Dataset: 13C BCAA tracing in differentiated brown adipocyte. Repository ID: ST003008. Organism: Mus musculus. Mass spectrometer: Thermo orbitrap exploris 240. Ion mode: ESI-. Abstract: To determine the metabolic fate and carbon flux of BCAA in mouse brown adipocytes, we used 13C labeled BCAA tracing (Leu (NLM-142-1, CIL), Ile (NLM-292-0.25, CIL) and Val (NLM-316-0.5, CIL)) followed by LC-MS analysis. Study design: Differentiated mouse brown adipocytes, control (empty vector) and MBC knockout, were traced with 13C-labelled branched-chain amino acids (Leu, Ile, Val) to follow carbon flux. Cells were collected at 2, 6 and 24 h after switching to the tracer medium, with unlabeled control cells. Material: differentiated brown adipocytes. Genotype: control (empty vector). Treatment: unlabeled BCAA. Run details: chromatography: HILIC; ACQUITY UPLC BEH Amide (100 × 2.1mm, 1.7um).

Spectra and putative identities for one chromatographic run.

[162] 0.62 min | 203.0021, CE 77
79.9575 (9), 96.9602 (4), 123.0452 (100, C7H7O2- (loss of SO3)), 172.9914 (4), 203.0019 (51, C7H7O5S- (precursor))
Call: Ion C7H7O5S-, likely [M-H]- of C7H8O5S; structure open. Likely class: Organic sulfuric acids and derivatives. Estimated probability 1.00.
Ranked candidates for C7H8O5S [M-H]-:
- [3-(hydroxymethyl)phenyl] hydrogen sulfate, O=S(=O)(O)Oc1cccc(CO)c1 (in silico) 0.07
- O=S(=O)(O)Oc1ccccc1CO (in silico) 0.06
- [4-(hydroxymethyl)phenyl] hydrogen sulfate, O=S(=O)(O)Oc1ccc(CO)cc1 (in silico) 0.03
- something else 0.84

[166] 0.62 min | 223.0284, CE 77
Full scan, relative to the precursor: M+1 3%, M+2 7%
59.0138 (3, C2H3O2- (loss of C5H8O4S)), 59.9673 (6), 74.9908 (19, C2H3OS- (loss of C5H8O5)), 75.9622 (8), 79.9574 (1), 93.0013 (5, C2H5O2S- (loss of C5H6O4)), 96.9601 (4, HO4S- (loss of C7H10O2)), 149.0096 (4, C4H5O6- (loss of C3H6S)), 206.9970 (3, C6H7O6S- (loss of CH4)), 223.0283 (100, C7H11O6S- (precursor))
Call: The ion is best explained as C7H11O6S-.

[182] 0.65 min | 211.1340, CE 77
61.9883 (7), 109.0657 (7, C7H9O- (loss of C5H10O2)), 111.0816 (11, C7H11O- (loss of C5H8O2)), 125.0610 (7, C7H9O2- (loss of C5H10O)), 133.0659 (16, C9H9O- (loss of C3H10O2)), 154.0635 (15, C8H10O3-•), 167.1441 (100, C11H19O- (loss of CO2)), 183.1391 (17, C11H19O2- (loss of CO)), 195.0815 (88), 211.1328 (97, C12H19O3- (precursor))
Call: Ion C12H19O3-, likely [M-H]- of C12H20O3; structure open. Estimated probability 0.92.

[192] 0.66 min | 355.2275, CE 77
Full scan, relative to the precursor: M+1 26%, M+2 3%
59.0139 (9, C2H3O2-), 61.9884 (14), 79.9574 (13), 81.9532 (8), 82.9611 (7), 96.9602 (6), 163.1129 (69, C11H15O- (loss of C12H16O2)), 179.1078 (61, C11H15O2- (loss of C12H16O)), 337.2182 (6, C23H29O2- (loss of H2O)), 355.2277 (100, C23H31O3- (precursor))
Call: Composition C23H31O3-; not identified further. Likely class: Benzene and substituted derivatives. Estimated probability 0.93.

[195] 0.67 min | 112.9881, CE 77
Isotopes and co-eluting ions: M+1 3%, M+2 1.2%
41.0033 (100, C2HO- (loss of C2O3)), 68.9958 (56), 84.9931 (31, C3HO3- (loss of CO)), 112.9883 (57, C4HO4- (precursor))
Call: Ion C4HO4-, likely [M-H]- of C4H2O4; structure open. Estimated probability 0.99.
Ranked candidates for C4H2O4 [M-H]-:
- 1,4-dioxine-2,3-dione, O=c1occoc1=O 0.12
- O=C1C=C(O)OC1=O (in silico) 0.09
- 4-hydroxyfuran-2,3-dione, O=C1OC=C(O)C1=O 0.09
- something else 0.70

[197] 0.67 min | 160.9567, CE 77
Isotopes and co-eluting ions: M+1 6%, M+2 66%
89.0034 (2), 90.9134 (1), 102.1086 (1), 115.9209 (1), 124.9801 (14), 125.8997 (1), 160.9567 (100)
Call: Ion C6H3Cl2O-, likely [M-H]- of C6H4Cl2O; structure open. Estimated probability 0.96.
Ranked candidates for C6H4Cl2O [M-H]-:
- 3,4-Dichlorophenol, Oc1ccc(Cl)c(Cl)c1 0.16
- 2,5-Dichlorophenol, Oc1cc(Cl)ccc1Cl 0.12
- 2,4-Dichlorophenol, Oc1ccc(Cl)cc1Cl 0.09
- 2,6-Dichlorophenol, Oc1c(Cl)cccc1Cl 0.05
- 2,3-Dichlorophenol, Oc1cccc(Cl)c1Cl 0.05
- something else 0.53

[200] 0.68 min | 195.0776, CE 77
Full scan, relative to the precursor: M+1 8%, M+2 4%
53.0033 (11, C3HO- (loss of C6H10N2O2)), 61.9883 (10), 67.0302 (12, C3H3N2- (loss of C6H8O3)), 109.0659 (12, C7H9O- (loss of C2H2N2O2)), 124.0768 (16, C7H10NO- (loss of C2HNO2)), 132.8679 (38), 151.0877 (100, C8H11N2O- (loss of CO2)), 167.1441 (20), 176.9294 (12), 179.1077 (14)
Call: Composition C9H11N2O3-; not identified further. Estimated probability 1.00.

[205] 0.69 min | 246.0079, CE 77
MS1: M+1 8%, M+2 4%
96.9601 (19, HO4S- (loss of C8H7NO2)), 108.0455 (9, C6H6NO- (loss of C2H2O5S)), 136.0405 (8, C7H6NO2- (loss of CH2O4S)), 138.0561 (41, C7H8NO2- (loss of CO4S)), 166.0509 (100, C8H8NO3- (loss of SO3)), 246.0078 (39, C8H8NO6S- (precursor))
Call: Ion C8H8NO6S-, likely [M-H]- of C8H9NO6S; structure open. Estimated probability 1.00.
Ranked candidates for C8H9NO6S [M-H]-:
- Cc1ncc(CO)c(C=O)c1OS(=O)(=O)O 0.14
- something else 0.86

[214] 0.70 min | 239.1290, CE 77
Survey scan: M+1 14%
101.0608 (7, C5H9O2- (loss of C8H10O2)), 109.0659 (3), 111.0816 (5, C7H11O- (loss of C6H8O3)), 139.0400 (6, C7H7O3- (loss of C6H12O)), 154.0636 (37, C8H10O3-•), 167.1442 (11, C11H19O- (loss of C2O3)), 179.1077 (6, C11H15O2- (loss of C2H4O2)), 182.0582 (3), 195.1390 (100, C12H19O2- (loss of CO2)), 223.0283 (8)
Call: Ion C13H19O4-, likely [M-H]- of C13H20O4; structure open. Estimated probability 0.99.
Ranked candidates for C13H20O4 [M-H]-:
- CC(C)CC(=O)C1=C(O)C(CC(C)C)OC1=O 0.07
- CC(C)(C)C(=O)C1(O)OC(=O)C=C1C(C)(C)C (in silico) 0.07
- something else 0.86

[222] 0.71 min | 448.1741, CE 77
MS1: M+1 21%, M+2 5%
59.0139 (12, C2H3O2-), 61.9884 (100), 62.9642 (35), 78.9591 (84, O3P-), 80.9747 (28, H2O3P-), 171.1391 (27, C10H19O2-), 255.2330 (9, C16H31O2- (loss of C3NO7P)), 315.2542 (9), 355.1679 (20, C18H28O5P- (loss of CH3NO4)), 385.1784 (25)
Call: The ion is best explained as C19H31NO9P-.

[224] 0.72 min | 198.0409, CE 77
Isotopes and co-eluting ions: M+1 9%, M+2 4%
45.9935 (10), 65.0033 (3), 153.0068 (5), 167.9939 (63), 183.0173 (100, C7H5NO5-•), 198.0409 (23, C8H8NO5- (precursor))
Call: Composition C8H8NO5-; not identified further. Estimated probability 1.00.

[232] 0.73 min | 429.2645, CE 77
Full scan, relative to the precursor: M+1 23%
59.0139 (19, C2H3O2-), 61.9884 (3), 71.0139 (4, C3H3O2-), 89.0244 (10, C3H5O3-), 91.0401 (36, C3H7O3-), 337.2175 (100, C23H29O2- (loss of C3H8O3)), 429.2645 (10, C26H37O5- (precursor))
Call: Best ion formula, uncertain: C26H37O5-. Estimated probability 0.83.

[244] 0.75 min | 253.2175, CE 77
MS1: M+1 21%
59.0139 (16, C2H3O2- (loss of C14H26)), 61.9884 (7), 79.9574 (4), 139.0403 (3), 157.1235 (25, C9H17O2- (loss of C7H12)), 161.0609 (7), 171.1390 (58, C10H19O2- (loss of C6H10)), 209.1539 (5, C13H21O2- (loss of C3H8)), 221.0128 (4), 253.2174 (100, C16H29O2- (precursor))
Call: Composition C16H29O2-; not identified further. Likely class: Fatty Acyls. Estimated probability 0.99.

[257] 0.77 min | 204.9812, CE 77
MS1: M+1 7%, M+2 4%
79.9574 (19), 80.9652 (13, HO3S- (loss of C6H4O3)), 97.0295 (13, C5H5O2- (loss of CO4S)), 125.0245 (100, C6H5O3- (loss of SO3)), 204.9812 (30, C6H5O6S- (precursor))
Call: Best ion formula, uncertain: C6H5O6S-. Estimated probability 0.80.
Ranked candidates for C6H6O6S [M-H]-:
- 3-Hydroxy-2-methyl-4-pyrone sulfate, Cc1occc(=O)c1OS(=O)(=O)O 0.30
- something else 0.70

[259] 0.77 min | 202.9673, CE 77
47.0632 (3), 59.0139 (6, C2H3O2- (loss of C6H2Cl2)), 59.9224 (3), 80.0434 (3), 117.9289 (4), 121.0297 (8, C7H5O2- (loss of CCl2)), 126.1479 (3), 158.9774 (100, C7H5Cl2- (loss of CO2))
Call: Ion C8H5Cl2O2-, likely [M-H]- of C8H6Cl2O2; structure open. Estimated probability 0.98.

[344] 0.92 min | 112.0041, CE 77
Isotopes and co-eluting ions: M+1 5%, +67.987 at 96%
40.0193 (5, C2H2N- (loss of C2O3)), 41.0033 (75, C2HO- (loss of C2HNO2)), 41.9985 (15, CNO- (loss of C3H2O2)), 68.0143 (4, C3H2NO- (loss of CO2)), 68.9958 (49), 79.9574 (29), 84.0092 (10, C3H2NO2- (loss of CO)), 84.9931 (18, C3HO3- (loss of HCN)), 95.9524 (31), 112.0042 (100, C4H2NO3- (precursor))
Call: Ion C4H2NO3-, likely [M-H]- of C4H3NO3; structure open. Estimated probability 0.99.
Ranked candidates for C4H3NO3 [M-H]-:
- Isoxazole-4-carboxylic acid, O=C(O)c1cnoc1 0.19
- 5-hydroxy-1,3-oxazole-4-carbaldehyde, O=Cc1ncoc1O 0.04
- O=Cc1c[nH]oc1=O (in silico) 0.04
- something else 0.73

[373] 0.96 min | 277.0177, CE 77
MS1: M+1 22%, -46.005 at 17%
59.0139 (15, C2H3O2-), 61.9884 (10), 79.9574 (26), 93.0346 (100, C6H5O- (loss of C7H4O4S)), 277.0178 (26, C13H9O5S- (precursor))
Call: The ion is best explained as C13H9O5S-.

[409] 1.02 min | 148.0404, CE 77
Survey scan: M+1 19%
61.9884 (6), 62.9854 (3), 79.9575 (2), 92.0507 (10, C6H6N- (loss of C2O2)), 103.9568 (8), 120.0457 (7, C7H6NO- (loss of CO)), 121.0296 (1, C7H5O2- (loss of HCN)), 130.0301 (6), 131.0378 (4, C8H5NO-•), 148.0406 (100, C8H6NO2- (precursor))
Call: Composition C8H6NO2-; not identified further. Likely class: Indoles and derivatives. Estimated probability 1.00.

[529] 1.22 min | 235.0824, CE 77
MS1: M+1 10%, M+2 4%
59.0139 (100, C2H3O2- (loss of C7H12O5)), 108.0219 (3), 188.8161 (4), 191.1084 (3)
Call: Composition C9H15O7-; not identified further. Estimated probability 0.98.

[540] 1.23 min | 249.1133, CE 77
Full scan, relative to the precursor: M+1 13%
59.0139 (100, C2H3O2- (loss of C12H14O2)), 61.9884 (10), 73.0295 (13, C3H5O2- (loss of C11H12O2)), 92.9281 (11), 94.9251 (22), 108.0218 (33, C6H4O2-•), 146.9590 (15), 163.0766 (47, C10H11O2- (loss of C4H6O2)), 190.9487 (10), 249.1135 (42, C14H17O4- (precursor))
Call: Ion C14H17O4-, likely [M-H]- of C14H18O4; structure open. Estimated probability 0.91.

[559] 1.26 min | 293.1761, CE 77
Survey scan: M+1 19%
59.0139 (8, C2H3O2-), 61.9884 (14), 71.0139 (7, C3H3O2-), 79.9574 (6), 80.9169 (5), 122.9759 (13), 192.1156 (6), 220.1470 (56, C14H20O2-•), 221.1548 (100, C14H21O2- (loss of C3H4O2)), 236.1055 (76, C13H16O4-•)
Call: Composition C17H25O4-; not identified further. Estimated probability 1.00.

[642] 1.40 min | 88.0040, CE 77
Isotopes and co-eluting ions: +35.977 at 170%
41.9985 (5, CNO- (loss of CH2O2)), 45.9935 (3), 59.0139 (4), 60.9931 (11, CHO3- (loss of HCN)), 88.0040 (100, C2H2NO3- (precursor))
Call: Composition C2H2NO3-; not identified further. Likely class: Carboxylic acids and derivatives. Estimated probability 1.00.

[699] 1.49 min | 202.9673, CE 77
59.0139 (4, C2H3O2- (loss of C6H2Cl2)), 117.9289 (4), 158.9775 (100, C7H5Cl2- (loss of CO2))
Call: Ion C8H5Cl2O2-, likely [M-H]- of C8H6Cl2O2; structure open. Estimated probability 0.98.

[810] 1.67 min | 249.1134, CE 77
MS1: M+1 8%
59.0139 (100, C2H3O2- (loss of C12H14O2)), 92.9281 (16), 94.9251 (30), 108.0217 (31, C6H4O2-•), 144.9620 (9), 146.9589 (20), 163.0765 (49, C10H11O2- (loss of C4H6O2)), 188.9517 (8), 190.9486 (12), 249.1134 (44, C14H17O4- (precursor))
Call: Ion C14H17O4-, likely [M-H]- of C14H18O4; structure open. Estimated probability 0.91.

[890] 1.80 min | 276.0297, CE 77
61.9884 (100), 80.9652 (46, HO3S- (loss of C8H9N3O3)), 85.0408 (12, C3H5N2O- (loss of C5H5NO5S)), 97.0409 (13, C4H5N2O- (loss of C4H5NO5S)), 119.9472 (15), 121.9440 (17), 139.0513 (13, C6H7N2O2- (loss of C2H3NO4S)), 146.9588 (12), 166.0622 (86, C7H8N3O2- (loss of CH2O4S)), 194.0573 (19, C8H8N3O3- (loss of H2O3S))
Call: Composition C8H10N3O6S-; not identified further. Likely class: Carboxylic acids and derivatives. Estimated probability 0.94.

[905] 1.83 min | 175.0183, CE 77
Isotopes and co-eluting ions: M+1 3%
45.9935 (20), 72.9931 (3), 79.9574 (100), 81.0458 (11, C4H5N2- (loss of CH2O3S)), 115.9210 (4), 116.9285 (3), 156.9443 (5), 175.0183 (84, C5H7N2O3S- (precursor))
Call: Ion C5H7N2O3S-, likely [M-H]- of C5H8N2O3S; structure open. Estimated probability 0.98.
Ranked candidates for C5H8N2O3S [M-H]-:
- Cc1nccn1CS(=O)(=O)O (in silico) 0.14
- Cn1ccnc1CS(=O)(=O)O (in silico) 0.03
- something else 0.83

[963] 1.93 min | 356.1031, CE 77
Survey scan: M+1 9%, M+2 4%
59.0138 (18, C2H3O2-), 61.9884 (11), 134.0473 (100, C5H4N5-)
Call: Composition C13H18N5O5S-; not identified further. Estimated probability 0.92.

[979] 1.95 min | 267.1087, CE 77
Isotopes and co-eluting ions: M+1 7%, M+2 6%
59.0138 (100, C2H3O2-), 61.9884 (6), 79.9574 (6), 85.0294 (4), 89.0244 (10, C3H5O3- (loss of C7H14O5)), 91.0401 (88, C3H7O3- (loss of C7H12O5))
Call: Best ion formula, uncertain: C10H19O8-. Estimated probability 0.67.

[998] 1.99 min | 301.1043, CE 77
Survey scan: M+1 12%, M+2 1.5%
59.0138 (100, C2H3O2-), 76.9702 (4), 125.0357 (6, C5H5N2O2- (loss of C7H12O5)), 151.0516 (6, C7H7N2O2- (loss of C5H10O5)), 218.9970 (5), 241.0830 (68, C10H13N2O5- (loss of C2H4O2))
Call: Composition C12H17N2O7-; not identified further. Likely class: Pyrimidine nucleosides. Estimated probability 1.00.

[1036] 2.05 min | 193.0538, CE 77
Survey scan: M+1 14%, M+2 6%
59.0139 (5, C2H3O2- (loss of C5H10O2S)), 60.9751 (12, CHOS- (loss of C6H12O3)), 76.9701 (23, CHO2S- (loss of C6H12O2)), 94.9806 (8, CH3O3S- (loss of C6H10O)), 132.9964 (100, C4H5O3S- (loss of C3H8O)), 151.0069 (5, C4H7O4S- (loss of C3H6)), 163.0274 (3), 175.0433 (3), 193.0538 (10, C7H13O4S- (precursor))
Call: Ion C7H13O4S-; neutral C7H14O4S, RDBE 1; structure open.

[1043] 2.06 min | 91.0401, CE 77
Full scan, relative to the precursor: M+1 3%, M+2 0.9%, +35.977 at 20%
44.9982 (29, CHO2- (loss of C2H6O)), 58.0060 (16), 59.0139 (100, C2H3O2- (loss of CH4O)), 71.0139 (11), 72.9932 (15), 89.0245 (29), 91.0401 (24, C3H7O3- (precursor))
Call: Composition C3H7O3-; not identified further. Likely class: Organooxygen compounds. Estimated probability 1.00.

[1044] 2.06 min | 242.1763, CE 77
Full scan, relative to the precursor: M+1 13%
181.1599 (25, C12H21O- (loss of CH3NO2)), 198.1863 (2), 224.1656 (8, C13H22NO2- (loss of H2O)), 225.1497 (50, C13H21O3- (loss of NH3)), 242.1763 (100, C13H24NO3- (precursor))
Call: Ion C13H24NO3-, likely [M-H]- of C13H25NO3; structure open. Likely class: Fatty Acyls. Estimated probability 1.00.
Ranked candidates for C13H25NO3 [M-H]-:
- 13-amino-13-oxotridecanoic acid, NC(=O)CCCCCCCCCCCC(=O)O (in silico) 0.17
- something else 0.83

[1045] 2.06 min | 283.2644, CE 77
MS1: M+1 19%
59.0139 (1, C2H3O2-), 71.0139 (1, C3H3O2-), 79.9575 (1), 85.0296 (1, C4H5O2- (loss of C14H30)), 132.9964 (1), 201.0171 (1), 283.2645 (100, C18H35O2- (precursor))
Call: Ion C18H35O2-, likely [M-H]- of C18H36O2; structure open. Estimated probability 0.95.

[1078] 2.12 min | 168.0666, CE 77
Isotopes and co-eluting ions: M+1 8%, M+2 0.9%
108.0456 (15, C6H6NO- (loss of C2H4O2)), 121.0536 (6), 122.0613 (49, C7H8NO- (loss of CH2O2)), 135.0329 (3), 138.0562 (21, C7H8NO2- (loss of CH2O)), 150.0562 (100, C8H8NO2- (loss of H2O)), 166.0510 (24), 168.0667 (36, C8H10NO3- (precursor))
Call: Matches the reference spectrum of pyridoxine. Formula C8H11NO3, ion [M-H]-, structure Cc1ncc(CO)c(CO)c1O. Compound class: Pyridines and derivatives.

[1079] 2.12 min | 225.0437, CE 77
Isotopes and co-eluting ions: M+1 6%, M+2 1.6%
60.9751 (16, CHOS- (loss of C6H12O5)), 76.9701 (8, CHO2S- (loss of C6H12O4)), 132.9963 (100, C4H5O3S- (loss of C3H8O3)), 207.0331 (5, C7H11O5S- (loss of H2O)), 225.0437 (8, C7H13O6S- (precursor))
Call: Ion C7H13O6S-, likely [M-H]- of C7H14O6S; structure open. Estimated probability 0.84.

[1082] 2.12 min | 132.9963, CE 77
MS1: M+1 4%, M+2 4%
59.9673 (1), 60.9751 (17, CHOS- (loss of C3H4O2)), 71.0138 (1, C3H3O2- (loss of CH2OS)), 75.9622 (1), 76.9701 (4, CHO2S- (loss of C3H4O)), 78.9857 (1, CH3O2S- (loss of C3H2O)), 102.9858 (1), 132.9964 (100, C4H5O3S- (precursor))
Call: Best ion formula, uncertain: C4H5O3S-. Estimated probability 0.66.

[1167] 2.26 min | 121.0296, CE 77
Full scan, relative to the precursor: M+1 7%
40.0193 (1), 93.0347 (4, C6H5O- (loss of CO)), 108.0217 (2, C6H4O2-•), 121.0296 (100, C7H5O2- (precursor))
Call: Composition C7H5O2-; not identified further. May be an in-source fragment. Estimated probability 1.00.

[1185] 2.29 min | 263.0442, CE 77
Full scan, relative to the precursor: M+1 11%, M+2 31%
58.9335 (7), 61.9885 (20), 82.8946 (8), 111.0201 (100, C4H3N2O2- (loss of C5H9ClO3)), 116.1393 (7), 121.0299 (7, C7H5O2- (loss of C2H7ClN2O3)), 150.0598 (8)
Call: Composition C9H12ClN2O5-; not identified further. Likely class: Pyrimidine nucleosides. Estimated probability 0.99.
